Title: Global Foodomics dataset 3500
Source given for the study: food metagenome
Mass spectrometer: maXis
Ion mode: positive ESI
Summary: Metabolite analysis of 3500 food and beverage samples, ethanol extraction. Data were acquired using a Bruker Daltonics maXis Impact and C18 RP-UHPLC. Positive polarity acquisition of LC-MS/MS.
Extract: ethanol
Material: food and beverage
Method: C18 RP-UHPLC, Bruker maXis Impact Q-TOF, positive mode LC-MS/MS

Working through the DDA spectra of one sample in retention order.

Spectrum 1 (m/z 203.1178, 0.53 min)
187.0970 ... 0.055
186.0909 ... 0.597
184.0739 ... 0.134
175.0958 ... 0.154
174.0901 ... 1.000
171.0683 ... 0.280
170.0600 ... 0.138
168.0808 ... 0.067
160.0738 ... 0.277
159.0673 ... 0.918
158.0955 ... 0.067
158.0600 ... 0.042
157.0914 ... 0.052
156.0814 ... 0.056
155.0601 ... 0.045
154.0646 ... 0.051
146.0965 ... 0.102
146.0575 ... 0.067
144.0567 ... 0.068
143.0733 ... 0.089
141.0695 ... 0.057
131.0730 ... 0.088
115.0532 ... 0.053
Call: Ion C12H15N2O+, likely [M+H]+ of C12H14N2O; structure open.
Assigned peaks: 186.0909 = C12H12NO+ (loss of NH3); 174.0901 = C11H12NO+ (loss of CH3N); 171.0683 = C11H9NO+•; 168.0808 = C12H10N+ (loss of H2O + NH3); 159.0673 = C10H9NO+•; 158.0955 = C11H12N+ (loss of CH3NO); 158.0600 = C10H8NO+ (loss of C2H7N); 155.0601 = C10H7N2+ (loss of C2H8O); 154.0646 = C11H8N+ (loss of CH7NO); 146.0965 = C10H12N+ (loss of C2H3NO); 141.0695 = C11H9+ (loss of CH6N2O); 115.0532 = C9H7+ (loss of C3H8N2O)
Candidates for C12H14N2O [M+H]+, with the chance of each: 0.24 1-methyl-2,3,4,9-tetrahydro-1H-pyrido[3,4-b]indol-6-ol, CC1NCCc2c1[nH]c1ccc(O)cc21; 0.13 Tetrahydroharmol, CC1NCCc2c1[nH]c1cc(O)ccc21; 0.03 1,2,3,4,5,6-hexahydroazepino[4,5-b]indol-10-ol, Oc1cccc2[nH]c3c(c12)CCNCC3; 0.60 other

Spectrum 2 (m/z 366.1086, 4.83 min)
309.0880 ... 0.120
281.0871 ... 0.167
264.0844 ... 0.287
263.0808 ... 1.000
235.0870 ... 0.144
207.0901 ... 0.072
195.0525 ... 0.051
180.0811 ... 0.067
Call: Ion C19H16N3O5+, likely [M+H]+ of C19H15N3O5; structure open.
Assigned peaks: 263.0808 = C16H11N2O2+; 235.0870 = C15H11N2O+; 207.0901 = C14H11N2+; 180.0811 = C13H10N+
Candidates for C19H15N3O5 [M+H]+, with the chance of each: 0.18 O=C(O)CNC(=O)c1cc2c([nH]c3ccccc32)c(-c2ccc(CO)o2)n1 (in silico); 0.82 other

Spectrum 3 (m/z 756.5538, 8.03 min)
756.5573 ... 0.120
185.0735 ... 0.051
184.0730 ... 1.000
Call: Ion C42H79NO8P+, likely [M+H]+ of C42H78NO8P; structure open. Class: Glycerophospholipids.
Assigned peaks: 756.5573 = precursor; 184.0730 = C5H15NO4P+

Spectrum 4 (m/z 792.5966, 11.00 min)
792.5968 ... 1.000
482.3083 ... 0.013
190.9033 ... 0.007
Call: Lipid HexCer 38:2;O3 (C44H83NO9, [M+Na]+); chains and positions are not fixed. This ion alone may not settle the call.
